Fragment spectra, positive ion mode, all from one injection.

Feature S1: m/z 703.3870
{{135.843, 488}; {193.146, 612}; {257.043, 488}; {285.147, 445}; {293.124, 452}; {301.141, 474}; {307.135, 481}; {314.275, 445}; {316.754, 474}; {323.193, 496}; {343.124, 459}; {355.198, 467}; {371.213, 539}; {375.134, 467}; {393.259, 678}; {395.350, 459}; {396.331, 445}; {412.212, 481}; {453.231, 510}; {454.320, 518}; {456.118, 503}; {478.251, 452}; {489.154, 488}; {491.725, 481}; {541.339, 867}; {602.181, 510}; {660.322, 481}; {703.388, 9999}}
Unassigned. Retention time: 554 s.

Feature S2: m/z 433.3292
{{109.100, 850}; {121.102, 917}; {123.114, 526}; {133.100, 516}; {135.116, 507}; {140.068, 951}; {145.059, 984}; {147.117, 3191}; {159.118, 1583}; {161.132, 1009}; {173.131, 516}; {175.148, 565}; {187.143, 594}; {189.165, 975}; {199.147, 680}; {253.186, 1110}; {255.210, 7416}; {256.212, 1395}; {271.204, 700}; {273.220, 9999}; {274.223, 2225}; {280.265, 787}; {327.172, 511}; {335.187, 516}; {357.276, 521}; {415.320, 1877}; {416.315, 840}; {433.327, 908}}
Ion C27H45O4+, likely [M+H]+ of C27H44O4; structure open. (p = 0.93). Retention time: 555 s.
Peak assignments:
- 109.100 C8H13+
- 133.100 C10H13+
- 135.116 C10H15+
- 147.117 C11H15+
- 161.132 C12H17+
- 173.131 C13H17+
- 175.148 C13H19+
- 199.147 C15H19+
- 255.210 C19H27+
- 271.204 C19H27O+
- 273.220 C19H29O+
- 357.276 C24H37O2+ (loss of C3H8O2)
- 415.320 C27H43O3+ (loss of H2O)
- 433.327 C27H45O4+ (precursor)

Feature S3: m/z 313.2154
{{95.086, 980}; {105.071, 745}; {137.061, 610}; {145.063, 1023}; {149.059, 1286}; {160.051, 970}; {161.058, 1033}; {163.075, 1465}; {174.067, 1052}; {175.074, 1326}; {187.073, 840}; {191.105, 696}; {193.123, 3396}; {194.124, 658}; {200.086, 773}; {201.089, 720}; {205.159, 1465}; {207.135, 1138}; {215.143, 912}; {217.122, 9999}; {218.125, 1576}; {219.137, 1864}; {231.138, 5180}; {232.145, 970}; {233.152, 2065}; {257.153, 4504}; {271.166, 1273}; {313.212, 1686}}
Composition C21H29O2+; not identified further. (p = 0.95). Retention time: 557 s.
Possible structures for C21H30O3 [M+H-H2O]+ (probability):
- 11-Hydroxy-THC, CCCCCc1cc(O)c2c(c1)OC(C)(C)C1CCC(CO)=CC21 (31%)
- 7-Hydroxycannabidiol, C=C(C)C1CCC(CO)=CC1c1c(O)cc(CCCCC)cc1O (14%)
- Cannabielsoin, C=C(C)C1CCC(C)(O)C2Oc3cc(CCCCC)cc(O)c3C12 (12%)
- 6beta-hydroxycannabidiol, C=C(C)C1CC(O)C(C)=CC1c1c(O)cc(CCCCC)cc1O (9%)
- CCCCCc1cc(O)c2c(c1)OC(C)(CC(O)C=C(C)C)C=C2 (6%)
- not listed (28%)
Peak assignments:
- 95.086 C7H11+
- 149.059 C9H9O2+
- 161.058 C10H9O2+
- 163.075 C10H11O2+
- 174.067 C11H10O2+•
- 175.074 C11H11O2+
- 191.105 C12H15O2+
- 193.123 C12H17O2+
- 201.089 C13H13O2+
- 205.159 C14H21O+
- 215.143 C15H19O+ (loss of C6H10O)
- 217.122 C14H17O2+ (loss of C7H12)
- 219.137 C14H19O2+ (loss of C7H10)
- 231.138 C15H19O2+ (loss of C6H10)
- 233.152 C15H21O2+ (loss of C6H8)
- 257.153 C17H21O2+ (loss of C4H8)
- 271.166 C18H23O2+ (loss of C3H6)
- 313.212 C21H29O2+ (precursor)

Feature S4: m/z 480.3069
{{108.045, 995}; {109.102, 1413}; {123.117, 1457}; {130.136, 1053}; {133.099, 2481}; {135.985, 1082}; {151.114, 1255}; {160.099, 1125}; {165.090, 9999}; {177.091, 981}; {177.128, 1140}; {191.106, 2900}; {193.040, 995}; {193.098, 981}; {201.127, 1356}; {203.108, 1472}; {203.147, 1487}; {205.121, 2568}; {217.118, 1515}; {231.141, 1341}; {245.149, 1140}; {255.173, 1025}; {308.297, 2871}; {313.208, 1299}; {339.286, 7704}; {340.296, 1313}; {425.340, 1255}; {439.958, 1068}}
Fragments are those of a lysophosphatidylethanolamine. Mass fits LPE 18:1, C23H46NO7P, as [M+H]+. Retention time: 560 s.
Peak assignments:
- 108.045 C6H6NO+
- 123.117 C9H15+
- 165.090 C10H13O2+
- 177.091 C11H13O2+
- 177.128 C12H17O+
- 191.106 C12H15O2+
- 193.098 C8H18O3P+
- 201.127 C14H17O+
- 205.121 C13H17O2+
- 255.173 C18H23O+
- 339.286 C21H39O3+

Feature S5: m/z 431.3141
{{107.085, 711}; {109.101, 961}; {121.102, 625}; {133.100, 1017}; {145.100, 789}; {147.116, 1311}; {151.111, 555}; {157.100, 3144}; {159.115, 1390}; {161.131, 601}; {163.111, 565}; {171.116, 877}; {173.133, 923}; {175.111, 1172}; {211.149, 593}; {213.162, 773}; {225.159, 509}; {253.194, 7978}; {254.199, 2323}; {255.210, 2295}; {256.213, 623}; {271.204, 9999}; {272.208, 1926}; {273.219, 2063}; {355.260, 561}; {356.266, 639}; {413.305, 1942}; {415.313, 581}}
Composition C27H43O4+; not identified further. (p = 1.00). Retention time: 561 s.
Peak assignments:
- 107.085 C8H11+
- 109.101 C8H13+
- 121.102 C9H13+
- 133.100 C10H13+
- 145.100 C11H13+
- 147.116 C11H15+
- 151.111 C10H15O+
- 157.100 C12H13+
- 159.115 C12H15+
- 161.131 C12H17+
- 163.111 C11H15O+
- 171.116 C13H15+
- 173.133 C13H17+
- 175.111 C12H15O+
- 211.149 C16H19+
- 213.162 C16H21+
- 253.194 C19H25+
- 255.210 C19H27+
- 271.204 C19H27O+
- 273.219 C19H29O+
- 355.260 C24H35O2+ (loss of C3H8O2)
- 413.305 C27H41O3+ (loss of H2O)

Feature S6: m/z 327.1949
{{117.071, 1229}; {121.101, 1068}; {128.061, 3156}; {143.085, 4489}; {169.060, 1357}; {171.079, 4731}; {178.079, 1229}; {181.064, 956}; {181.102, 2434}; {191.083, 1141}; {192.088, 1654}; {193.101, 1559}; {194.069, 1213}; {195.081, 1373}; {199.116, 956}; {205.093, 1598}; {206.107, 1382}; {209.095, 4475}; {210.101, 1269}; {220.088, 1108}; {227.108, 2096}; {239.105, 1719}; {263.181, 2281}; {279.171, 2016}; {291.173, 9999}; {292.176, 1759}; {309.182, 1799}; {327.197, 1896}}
Composition C21H27O3+; not identified further. (p = 0.93). Retention time: 561 s.
Peak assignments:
- 121.101 C9H13+
- 128.061 C10H8+•
- 143.085 C11H11+
- 171.079 C12H11O+
- 181.064 C13H9O+
- 193.101 C15H13+
- 206.107 C16H14+•
- 209.095 C15H13O+
- 239.105 C16H15O2+ (loss of C5H12O)
- 279.171 C20H23O+ (loss of CH4O2)
- 291.173 C21H23O+ (loss of 2 H2O)
- 309.182 C21H25O2+ (loss of H2O)
- 327.197 C21H27O3+ (precursor)

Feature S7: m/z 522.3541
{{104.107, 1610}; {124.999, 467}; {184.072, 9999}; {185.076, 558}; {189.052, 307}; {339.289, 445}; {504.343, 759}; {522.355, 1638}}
Fragments are those of a lysophosphatidylcholine. Mass fits LPC 18:1, C26H52NO7P, as [M+H]+. Retention time: 563 s.
Peak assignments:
- 104.107 C5H14NO+
- 124.999 C2H6O4P+
- 184.072 C5H15NO4P+
- 339.289 C21H39O3+
- 504.343 C26H51NO6P+ (loss of H2O)
- 522.355 C26H53NO7P+ (precursor)

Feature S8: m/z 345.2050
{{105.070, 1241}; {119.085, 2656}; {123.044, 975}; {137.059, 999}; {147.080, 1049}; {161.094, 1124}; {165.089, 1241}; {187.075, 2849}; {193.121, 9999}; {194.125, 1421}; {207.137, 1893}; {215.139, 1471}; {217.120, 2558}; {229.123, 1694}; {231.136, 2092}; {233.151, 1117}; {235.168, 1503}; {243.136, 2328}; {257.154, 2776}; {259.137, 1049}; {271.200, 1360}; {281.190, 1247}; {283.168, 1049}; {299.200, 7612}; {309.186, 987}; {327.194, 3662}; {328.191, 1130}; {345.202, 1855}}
[M+H]+ of C21H28O4. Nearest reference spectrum 11-Nor-9-carboxy-.DELTA.9-THC, CCCCCc1cc(O)c2c(c1)OC(C)(C)C1CCC(C(=O)O)=CC21; the fit is partial, so an isomer is as likely. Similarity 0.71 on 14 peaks. Retention time: 576 s.
Peak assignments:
- 119.085 C9H11+
- 123.044 C7H7O2+
- 147.080 C10H11O+
- 165.089 C10H13O2+
- 187.075 C12H11O2+
- 193.121 C12H17O2+
- 217.120 C14H17O2+
- 231.136 C15H19O2+
- 257.154 C17H21O2+ (loss of C4H8O2)
- 299.200 C20H27O2+ (loss of CH2O2)
- 327.194 C21H27O3+ (loss of H2O)
- 345.202 C21H29O4+ (precursor)

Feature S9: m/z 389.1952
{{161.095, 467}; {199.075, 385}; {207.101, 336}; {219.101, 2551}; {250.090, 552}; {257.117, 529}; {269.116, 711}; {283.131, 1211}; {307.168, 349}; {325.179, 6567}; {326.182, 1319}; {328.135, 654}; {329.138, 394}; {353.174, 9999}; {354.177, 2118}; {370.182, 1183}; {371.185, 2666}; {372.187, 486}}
Ion C22H29O6+, likely [M+H]+ of C22H28O6; structure open. (p = 0.94). Retention time: 579 s.
Possible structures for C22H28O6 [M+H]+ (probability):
- C=C(C)C1CCC(C)=CC1c1c(O)cc(CCCCC(=O)O)c(C(=O)O)c1O (7%)
- CCCCCc1cc2c(c(O)c1C(=O)O)C1C=C(C(=O)O)CCC1C(C)(C)O2 (in silico) (4%)
- C=C(C)C1CCC(C(=O)O)=CC1c1c(O)cc(CCCCC)c(C(=O)O)c1O (in silico) (3%)
- not listed (86%)
Peak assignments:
- 161.095 C11H13O+
- 219.101 C13H15O3+
- 257.117 C16H17O3+
- 269.116 C17H17O3+
- 283.131 C18H19O3+
- 325.179 C21H25O3+ (loss of CH2O2 + H2O)
- 353.174 C22H25O4+ (loss of 2 H2O)
- 371.185 C22H27O5+ (loss of H2O)

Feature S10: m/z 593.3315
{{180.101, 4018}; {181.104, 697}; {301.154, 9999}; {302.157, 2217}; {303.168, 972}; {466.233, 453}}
Ion C33H45N4O6+, likely [M+H]+ of C33H44N4O6; structure open. (p = 0.99). Retention time: 582 s.
Possible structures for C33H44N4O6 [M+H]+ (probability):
- Urobilinogen, CCC1=C(C)C(Cc2[nH]c(Cc3[nH]c(CC4NC(=O)C(C)=C4CC)c(C)c3CCC(=O)O)c(CCC(=O)O)c2C)NC1=O (45%)
- not listed (55%)
Peak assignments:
- 180.101 C10H14NO2+
- 301.154 C17H21N2O3+
- 303.168 C17H23N2O3+

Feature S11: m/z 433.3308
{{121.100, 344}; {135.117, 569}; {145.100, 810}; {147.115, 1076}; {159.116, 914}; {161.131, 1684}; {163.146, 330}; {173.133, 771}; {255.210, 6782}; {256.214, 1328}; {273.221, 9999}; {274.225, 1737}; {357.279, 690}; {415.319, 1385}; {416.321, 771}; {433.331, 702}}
Composition C27H45O4+; not identified further. (p = 1.00). Retention time: 585 s.
Peak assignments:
- 135.117 C10H15+
- 145.100 C11H13+
- 159.116 C12H15+
- 161.131 C12H17+
- 173.133 C13H17+
- 255.210 C19H27+
- 273.221 C19H29O+
- 357.279 C24H37O2+ (loss of C3H8O2)
- 415.319 C27H43O3+ (loss of H2O)
- 433.331 C27H45O4+ (precursor)

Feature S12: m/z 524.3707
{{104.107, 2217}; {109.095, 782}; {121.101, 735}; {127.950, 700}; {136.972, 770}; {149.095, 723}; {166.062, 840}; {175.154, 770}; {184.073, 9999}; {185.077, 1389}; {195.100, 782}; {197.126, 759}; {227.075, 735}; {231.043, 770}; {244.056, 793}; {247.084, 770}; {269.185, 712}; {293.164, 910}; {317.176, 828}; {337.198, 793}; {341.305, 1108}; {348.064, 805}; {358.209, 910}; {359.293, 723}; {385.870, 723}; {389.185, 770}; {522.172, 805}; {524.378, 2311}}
Lipid: LPC 18:0 (C26H54NO7P, [M+H]+). Retention time: 610 s.
Peak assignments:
- 104.107 C5H14NO+
- 121.101 C9H13+
- 149.095 C10H13O+
- 166.062 C5H13NO3P+
- 184.073 C5H15NO4P+
- 195.100 C11H15O3+
- 244.056 C6H15NO7P+
- 269.185 C12H30O4P+
- 341.305 C21H41O3+
- 359.293 C24H39O2+

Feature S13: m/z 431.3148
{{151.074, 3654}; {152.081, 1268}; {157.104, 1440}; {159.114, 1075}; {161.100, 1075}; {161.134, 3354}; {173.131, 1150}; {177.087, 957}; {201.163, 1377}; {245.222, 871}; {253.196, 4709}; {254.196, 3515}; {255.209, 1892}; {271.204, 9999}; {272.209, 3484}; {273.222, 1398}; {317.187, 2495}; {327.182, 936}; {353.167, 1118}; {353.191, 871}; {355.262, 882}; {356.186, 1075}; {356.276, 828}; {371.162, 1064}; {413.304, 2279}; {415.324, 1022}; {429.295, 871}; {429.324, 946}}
Composition C27H43O4+; not identified further. (p = 0.98). Retention time: 611 s.
Peak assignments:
- 151.074 C9H11O2+
- 173.131 C13H17+
- 201.163 C15H21+
- 253.196 C19H25+
- 255.209 C19H27+
- 271.204 C19H27O+
- 273.222 C19H29O+
- 355.262 C24H35O2+ (loss of C3H8O2)
- 413.304 C27H41O3+ (loss of H2O)

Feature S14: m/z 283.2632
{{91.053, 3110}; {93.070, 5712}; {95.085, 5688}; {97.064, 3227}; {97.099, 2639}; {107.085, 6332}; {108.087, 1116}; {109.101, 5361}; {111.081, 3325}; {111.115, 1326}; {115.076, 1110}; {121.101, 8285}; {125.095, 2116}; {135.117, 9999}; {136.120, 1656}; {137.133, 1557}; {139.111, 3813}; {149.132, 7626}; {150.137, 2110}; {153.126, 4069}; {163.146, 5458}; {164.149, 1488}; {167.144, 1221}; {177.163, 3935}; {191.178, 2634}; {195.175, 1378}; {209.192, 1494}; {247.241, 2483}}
Composition C18H35O2+; not identified further. (p = 1.00). Retention time: 615 s.
Peak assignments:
- 91.053 C7H7+
- 93.070 C7H9+
- 95.085 C7H11+
- 97.064 C6H9O+
- 107.085 C8H11+
- 109.101 C8H13+
- 111.081 C7H11O+
- 111.115 C8H15+
- 115.076 C6H11O2+
- 121.101 C9H13+
- 125.095 C8H13O+
- 135.117 C10H15+
- 137.133 C10H17+
- 139.111 C9H15O+
- 149.132 C11H17+
- 153.126 C10H17O+
- 247.241 C18H31+ (loss of 2 H2O)

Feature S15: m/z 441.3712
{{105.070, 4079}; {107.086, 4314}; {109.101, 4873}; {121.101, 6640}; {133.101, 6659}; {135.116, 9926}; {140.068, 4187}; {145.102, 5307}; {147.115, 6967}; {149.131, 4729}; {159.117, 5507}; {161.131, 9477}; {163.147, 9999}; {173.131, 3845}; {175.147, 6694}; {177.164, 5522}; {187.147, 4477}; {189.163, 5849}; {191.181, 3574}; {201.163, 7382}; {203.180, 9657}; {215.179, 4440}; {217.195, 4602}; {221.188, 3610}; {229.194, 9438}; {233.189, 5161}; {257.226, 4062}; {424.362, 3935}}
C30H48O2, [M+H]+: Soyaspongenol C or an isomer (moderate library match). CC1(C)C=CC2(C)CCC3(C)C(=CCC4C5(C)CCC(O)C(C)(CO)C5CCC43C)C2C1. Retention time: 625 s.
Peak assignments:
- 105.070 C8H9+
- 107.086 C8H11+
- 109.101 C8H13+
- 121.101 C9H13+
- 133.101 C10H13+
- 135.116 C10H15+
- 145.102 C11H13+
- 147.115 C11H15+
- 149.131 C11H17+
- 159.117 C12H15+
- 161.131 C12H17+
- 163.147 C12H19+
- 173.131 C13H17+
- 175.147 C13H19+
- 177.164 C13H21+
- 187.147 C14H19+
- 189.163 C14H21+
- 201.163 C15H21+
- 203.180 C15H23+
- 215.179 C16H23+
- 217.195 C16H25+
- 221.188 C15H25O+
- 229.194 C17H25+
- 233.189 C16H25O+
- 257.226 C19H29+

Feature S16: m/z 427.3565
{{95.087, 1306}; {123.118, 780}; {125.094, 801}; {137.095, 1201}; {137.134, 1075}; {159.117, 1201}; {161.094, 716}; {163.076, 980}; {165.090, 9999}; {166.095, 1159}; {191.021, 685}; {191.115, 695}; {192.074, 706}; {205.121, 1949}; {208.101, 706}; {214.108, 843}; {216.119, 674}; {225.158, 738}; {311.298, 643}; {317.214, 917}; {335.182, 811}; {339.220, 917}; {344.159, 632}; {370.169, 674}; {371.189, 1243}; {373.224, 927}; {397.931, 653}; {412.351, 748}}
Composition C29H47O2+; not identified further. (p = 0.90). Retention time: 632 s.
Peak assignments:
- 125.094 C8H13O+
- 137.095 C9H13O+
- 161.094 C11H13O+
- 163.076 C10H11O2+
- 165.090 C10H13O2+
- 205.121 C13H17O2+

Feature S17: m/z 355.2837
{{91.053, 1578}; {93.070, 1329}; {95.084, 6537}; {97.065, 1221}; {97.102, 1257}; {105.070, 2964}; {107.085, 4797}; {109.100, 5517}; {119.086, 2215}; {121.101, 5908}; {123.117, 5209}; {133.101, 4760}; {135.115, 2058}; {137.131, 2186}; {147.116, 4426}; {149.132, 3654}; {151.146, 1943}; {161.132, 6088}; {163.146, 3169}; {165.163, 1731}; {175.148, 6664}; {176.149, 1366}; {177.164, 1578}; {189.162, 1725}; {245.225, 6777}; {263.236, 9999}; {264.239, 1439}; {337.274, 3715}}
Ion C21H39O4+, likely [M+H]+ of C21H38O4; structure open. (p = 1.00). Retention time: 651 s.
Peak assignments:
- 93.070 C7H9+
- 95.084 C7H11+
- 97.065 C6H9O+
- 105.070 C8H9+
- 107.085 C8H11+
- 109.100 C8H13+
- 119.086 C9H11+
- 121.101 C9H13+
- 123.117 C9H15+
- 133.101 C10H13+
- 137.131 C10H17+
- 147.116 C11H15+
- 149.132 C11H17+
- 161.132 C12H17+
- 163.146 C12H19+
- 165.163 C12H21+
- 175.148 C13H19+
- 177.164 C13H21+
- 189.162 C14H21+
- 245.225 C18H29+
- 263.236 C18H31O+ (loss of C3H8O3)
- 337.274 C21H37O3+ (loss of H2O)

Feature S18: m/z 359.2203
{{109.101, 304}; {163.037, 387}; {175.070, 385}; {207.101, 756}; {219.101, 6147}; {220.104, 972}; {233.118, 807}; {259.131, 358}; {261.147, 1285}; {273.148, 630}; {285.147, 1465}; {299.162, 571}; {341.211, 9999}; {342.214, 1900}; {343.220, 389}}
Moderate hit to Cannabidiolic acid, c1(O)c(C(=O)O)c(CCCCC)cc(O)c1C1C=C(C)CCC1C(=C)C; C22H30O4 as [M+H]+. The formula is firmer than the structure. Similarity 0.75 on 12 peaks. Retention time: 720 s.
Peak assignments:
- 109.101 C8H13+
- 207.101 C12H15O3+
- 219.101 C13H15O3+
- 261.147 C16H21O3+ (loss of C6H10O)
- 273.148 C17H21O3+ (loss of C5H10O)
- 285.147 C18H21O3+ (loss of C4H10O)
- 299.162 C19H23O3+ (loss of C3H8O)
- 341.211 C22H29O3+ (loss of H2O)

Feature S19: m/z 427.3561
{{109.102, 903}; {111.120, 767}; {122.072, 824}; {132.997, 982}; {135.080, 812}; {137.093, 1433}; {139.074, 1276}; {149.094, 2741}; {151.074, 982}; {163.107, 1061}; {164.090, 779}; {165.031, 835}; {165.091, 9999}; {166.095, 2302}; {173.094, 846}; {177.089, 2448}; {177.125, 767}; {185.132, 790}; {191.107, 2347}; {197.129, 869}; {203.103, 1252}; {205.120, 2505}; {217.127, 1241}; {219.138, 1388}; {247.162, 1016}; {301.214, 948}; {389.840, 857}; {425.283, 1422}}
Composition C29H47O2+; not identified further. Likely class: Prenol lipids. (p = 0.96). Retention time: 726 s.
Possible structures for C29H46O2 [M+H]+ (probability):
- CC(C)=CCCC(C)=CCCC(C)CCCC1(C)CCc2c(C)c(O)c(C)c(C)c2O1 (14%)
- Cc1c(C)c2c(c(C)c1O)CCC(C)(CCCC(C)CC=CC(C)C=CCC(C)C)O2 (3%)
- CC(C)=CCCC(C)CCCC(C)=CCCC1(C)CCc2c(C)c(O)c(C)c(C)c2O1 (in silico) (3%)
- not listed (80%)
Peak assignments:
- 109.102 C8H13+
- 135.080 C9H11O+
- 139.074 C8H11O2+
- 151.074 C9H11O2+
- 165.091 C10H13O2+
- 173.094 C12H13O+
- 177.089 C11H13O2+
- 185.132 C14H17+
- 191.107 C12H15O2+
- 219.138 C14H19O2+
- 301.214 C20H29O2+

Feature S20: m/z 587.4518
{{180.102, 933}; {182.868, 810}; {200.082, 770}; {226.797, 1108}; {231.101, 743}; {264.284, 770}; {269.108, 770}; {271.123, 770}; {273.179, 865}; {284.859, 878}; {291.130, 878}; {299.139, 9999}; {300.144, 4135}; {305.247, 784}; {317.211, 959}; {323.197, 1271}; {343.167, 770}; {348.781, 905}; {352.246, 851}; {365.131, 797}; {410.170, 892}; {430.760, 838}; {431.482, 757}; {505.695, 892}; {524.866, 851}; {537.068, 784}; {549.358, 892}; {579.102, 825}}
No confident match or formula. Retention time: 775 s.

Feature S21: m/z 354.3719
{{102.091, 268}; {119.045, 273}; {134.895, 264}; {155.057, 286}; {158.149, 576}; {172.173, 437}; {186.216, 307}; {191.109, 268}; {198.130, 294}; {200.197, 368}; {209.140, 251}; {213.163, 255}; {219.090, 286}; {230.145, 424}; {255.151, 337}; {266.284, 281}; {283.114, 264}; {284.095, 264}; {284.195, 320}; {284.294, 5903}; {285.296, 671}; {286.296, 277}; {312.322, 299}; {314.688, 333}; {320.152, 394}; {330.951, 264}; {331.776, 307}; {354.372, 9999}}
Ion C23H48NO+, likely [M+H]+ of C23H47NO; structure open. (p = 0.93). Retention time: 828 s.
Peak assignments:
- 102.091 C5H12NO+
- 266.284 C18H36N+ (loss of C5H12O)
- 284.294 C18H38NO+ (loss of C5H10)
- 354.372 C23H48NO+ (precursor)

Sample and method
Listed for the study as a whole: Homo sapiens, Rattus norvegicus
MS platform: maXis
Preparation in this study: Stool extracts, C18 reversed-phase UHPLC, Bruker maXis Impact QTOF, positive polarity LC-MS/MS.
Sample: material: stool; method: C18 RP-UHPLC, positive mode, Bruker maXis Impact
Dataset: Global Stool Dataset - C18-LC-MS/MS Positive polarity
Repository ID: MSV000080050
